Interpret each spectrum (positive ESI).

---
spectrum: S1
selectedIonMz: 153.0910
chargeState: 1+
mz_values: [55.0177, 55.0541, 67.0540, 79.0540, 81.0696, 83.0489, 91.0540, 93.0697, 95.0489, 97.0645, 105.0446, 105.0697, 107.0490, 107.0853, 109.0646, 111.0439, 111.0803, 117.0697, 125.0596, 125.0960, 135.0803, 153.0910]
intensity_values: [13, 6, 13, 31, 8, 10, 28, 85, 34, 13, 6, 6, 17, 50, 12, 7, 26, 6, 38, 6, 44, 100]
ion: ["C3H3O+ (C6H10O lost)", "C4H7+ (C5H6O2 lost)", "C5H7+ (C4H6O2 lost)", "C6H7+ (C3H6O2 lost)", "C6H9+ (C3H4O2 lost)", "C5H7O+ (C4H6O lost)", "C7H7+ (C2H6O2 lost)", "C7H9+ (C2H4O2 lost)", "C6H7O+ (C3H6O lost)", "C6H9O+ (C3H4O lost)", null, "C8H9+ (CH4O2 lost)", "C7H7O+ (C2H6O lost)", "C8H11+ (CH2O2 lost)", "C7H9O+ (C2H4O lost)", "C6H7O2+ (C3H6 lost)", "C7H11O+ (C2H2O lost)", "C9H9+ (2 H2O lost)", "C7H9O2+ (C2H4 lost)", "C8H13O+ (CO lost)", "C9H11O+ (H2O lost)", "C9H13O2+ precursor"]
Assignment: Composition C9H13O2+; not identified further. Estimated probability 0.96. Eluted at 3.7 min.

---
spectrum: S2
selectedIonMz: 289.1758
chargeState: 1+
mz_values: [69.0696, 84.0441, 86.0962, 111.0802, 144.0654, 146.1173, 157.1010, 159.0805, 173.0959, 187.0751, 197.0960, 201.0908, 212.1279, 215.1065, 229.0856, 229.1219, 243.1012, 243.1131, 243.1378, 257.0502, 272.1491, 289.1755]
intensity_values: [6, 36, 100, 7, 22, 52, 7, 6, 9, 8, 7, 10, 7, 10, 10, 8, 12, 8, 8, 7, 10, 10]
ion: ["C5H9+", "C4H6NO+", "C5H12N+", "C7H11O+", "C6H10NO3+", "C7H16NO2+", "C12H13+", "C11H11O+", "C12H13O+", null, null, null, "C11H18NO3+ (C2H7NO2 lost)", null, null, null, null, null, null, null, "C13H22NO5+ (NH3 lost)", "C13H25N2O5+ precursor"]
Assignment: Likely formula C13H24N2O5 ([M+H]+, ion C13H25N2O5+). Likely class: Carboxylic acids and derivatives. Estimated probability 0.93. Eluted at 3.7 min.

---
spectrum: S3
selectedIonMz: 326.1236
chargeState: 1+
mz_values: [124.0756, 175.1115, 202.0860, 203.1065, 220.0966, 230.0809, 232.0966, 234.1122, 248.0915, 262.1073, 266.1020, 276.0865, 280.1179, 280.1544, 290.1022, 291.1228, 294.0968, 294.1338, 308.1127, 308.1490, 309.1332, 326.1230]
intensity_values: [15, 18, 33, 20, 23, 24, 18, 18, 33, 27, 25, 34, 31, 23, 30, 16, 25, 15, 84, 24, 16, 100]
ion: ["C7H10NO+", "C12H15O+", "C12H12NO2+", "C13H15O2+", "C12H14NO3+", "C13H12NO3+ (C2H8O4 lost)", "C13H14NO3+ (C2H6O4 lost)", "C13H16NO3+ (C2H4O4 lost)", "C13H14NO4+ (C2H6O3 lost)", "C14H16NO4+ (CH2O2 + H2O lost)", "C13H16NO5+ (C2H4O2 lost)", "C14H14NO5+ (CH6O2 lost)", "C14H18NO5+ (CH2O2 lost)", null, "C15H16NO5+ (2 H2O lost)", null, "C14H16NO6+ (CH4O lost)", null, "C15H18NO6+ (H2O lost)", null, null, "C15H20NO7+ precursor"]
Assignment: Likely formula C15H19NO7 ([M+H]+, ion C15H20NO7+). Estimated probability 0.82. Eluted at 3.7 min.

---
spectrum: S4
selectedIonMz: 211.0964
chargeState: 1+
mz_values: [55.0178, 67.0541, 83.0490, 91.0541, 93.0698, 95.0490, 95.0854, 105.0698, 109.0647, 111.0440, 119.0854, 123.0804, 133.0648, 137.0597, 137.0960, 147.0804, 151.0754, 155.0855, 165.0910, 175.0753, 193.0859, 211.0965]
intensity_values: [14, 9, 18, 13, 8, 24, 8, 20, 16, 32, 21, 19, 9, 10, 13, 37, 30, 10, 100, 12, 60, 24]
ion: ["C3H3O+", "C5H7+", "C5H7O+", "C7H7+", "C7H9+", "C6H7O+", "C7H11+", "C8H9+", "C7H9O+", "C6H7O2+", "C9H11+ (C2H4O4 lost)", "C8H11O+ (C3H4O3 lost)", "C9H9O+ (C2H6O3 lost)", "C8H9O2+ (C3H6O2 lost)", "C9H13O+ (C2H2O3 lost)", "C10H11O+ (CH2O2 + H2O lost)", "C9H11O2+ (C2H4O2 lost)", null, "C10H13O2+ (CH2O2 lost)", "C11H11O2+ (2 H2O lost)", "C11H13O3+ (H2O lost)", "C11H15O4+ precursor"]
Assignment: Likely formula C11H14O4 ([M+H]+, ion C11H15O4+). Estimated probability 0.89. Eluted at 3.7 min.

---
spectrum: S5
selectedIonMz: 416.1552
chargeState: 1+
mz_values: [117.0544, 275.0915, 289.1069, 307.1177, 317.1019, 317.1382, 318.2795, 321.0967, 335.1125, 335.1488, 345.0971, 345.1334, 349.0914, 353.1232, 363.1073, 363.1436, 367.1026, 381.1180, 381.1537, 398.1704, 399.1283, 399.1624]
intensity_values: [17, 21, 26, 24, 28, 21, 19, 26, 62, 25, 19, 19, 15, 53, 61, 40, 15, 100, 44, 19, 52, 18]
ion: ["C5H9O3+", "C15H15O5+", "C16H17O5+", "C16H19O6+", "C17H17O6+ (CH9NO4 lost)", null, null, "C16H17O7+ (C2H9NO3 lost)", "C17H19O7+ (CH7NO3 lost)", null, "C18H17O7+ (H9NO3 lost)", null, "C17H17O8+ (CH9NO2 lost)", "C17H21O8+ (CH5NO2 lost)", "C18H19O8+ (2 H2O + NH3 lost)", null, "C17H19O9+ (CH7NO lost)", "C18H21O9+ (H2O + NH3 lost)", null, null, "C18H23O10+ (NH3 lost)", null]
Assignment: Likely formula C18H22O10 ([M+NH4]+, ion C18H26NO10+). Estimated probability 0.95. Eluted at 3.7 min.

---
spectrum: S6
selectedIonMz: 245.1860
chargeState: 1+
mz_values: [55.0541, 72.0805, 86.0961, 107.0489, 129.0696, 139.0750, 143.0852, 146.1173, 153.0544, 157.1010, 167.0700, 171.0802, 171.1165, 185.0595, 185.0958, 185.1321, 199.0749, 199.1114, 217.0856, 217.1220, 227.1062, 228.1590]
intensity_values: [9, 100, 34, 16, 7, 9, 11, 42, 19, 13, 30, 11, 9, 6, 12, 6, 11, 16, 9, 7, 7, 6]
ion: ["C4H7+", "C4H10N+", "C5H12N+", "C7H7O+", "C10H9+", null, null, "C7H16NO2+ (C5H9NO lost)", null, null, null, null, null, null, null, null, null, null, null, null, null, "C12H22NO3+ (NH3 lost)"]
Assignment: Likely formula C12H24N2O3 ([M+H]+, ion C12H25N2O3+). Estimated probability 0.94. Eluted at 3.7 min.
Chance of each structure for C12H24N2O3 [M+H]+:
  COC(=O)C(CC(C)C)NC(=O)C(N)C(C)C (19%)
  not listed (81%)

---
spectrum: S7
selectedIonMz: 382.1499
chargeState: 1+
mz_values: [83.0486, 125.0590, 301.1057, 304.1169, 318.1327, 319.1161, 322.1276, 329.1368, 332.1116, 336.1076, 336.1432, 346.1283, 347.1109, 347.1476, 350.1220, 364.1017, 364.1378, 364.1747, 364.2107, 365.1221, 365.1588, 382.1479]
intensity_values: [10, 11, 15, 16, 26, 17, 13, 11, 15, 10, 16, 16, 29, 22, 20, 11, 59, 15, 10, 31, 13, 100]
ion: ["C5H7O+", "C7H9O2+", "C17H17O5+ (CH7NO3 lost)", "C16H18NO5+ (C2H6O3 lost)", "C17H20NO5+ (CH2O2 + H2O lost)", "C17H19O6+ (CH5NO2 lost)", "C16H20NO6+ (C2H4O2 lost)", null, "C17H18NO6+ (CH6O2 lost)", "C16H18NO7+ (C2H6O lost)", "C17H22NO6+ (CH2O2 lost)", "C18H20NO6+ (2 H2O lost)", "C18H19O7+ (H2O + NH3 lost)", null, "C17H20NO7+ (CH4O lost)", null, "C18H22NO7+ (H2O lost)", null, null, "C18H21O8+ (NH3 lost)", null, "C18H24NO8+ precursor"]
Assignment: Tentative composition C18H24NO8+. Estimated probability 0.80. Eluted at 3.7 min.

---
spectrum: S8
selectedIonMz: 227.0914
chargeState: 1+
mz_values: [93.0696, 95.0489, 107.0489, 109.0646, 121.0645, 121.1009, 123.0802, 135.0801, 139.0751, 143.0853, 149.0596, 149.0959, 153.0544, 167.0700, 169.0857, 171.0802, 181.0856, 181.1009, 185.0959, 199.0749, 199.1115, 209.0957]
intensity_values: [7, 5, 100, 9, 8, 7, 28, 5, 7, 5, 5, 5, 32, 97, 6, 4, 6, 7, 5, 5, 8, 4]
ion: ["C7H9+", "C6H7O+", "C7H7O+", "C7H9O+", "C8H9O+", "C9H13+", "C8H11O+", "C9H11O+ (C2H4O4 lost)", "C8H11O2+ (C3H4O3 lost)", null, "C9H9O2+ (C2H6O3 lost)", "C10H13O+ (CH2O4 lost)", "C8H9O3+ (C3H6O2 lost)", "C9H11O3+ (C2H4O2 lost)", "C9H13O3+ (C2H2O2 lost)", null, "C10H13O3+ (CH2O2 lost)", null, null, null, null, null]
Assignment: Likely formula C11H14O5 ([M+H]+, ion C11H15O5+). Estimated probability 0.87. Eluted at 3.8 min.

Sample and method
MS platform: Orbitrap Fusion Lumos
Preparation in this study: Solid-phase extracted (PPL) marine DOM and algal extracts, reversed-phase LC-MS/MS in positive mode on Orbitrap Fusion Lumos.
Material: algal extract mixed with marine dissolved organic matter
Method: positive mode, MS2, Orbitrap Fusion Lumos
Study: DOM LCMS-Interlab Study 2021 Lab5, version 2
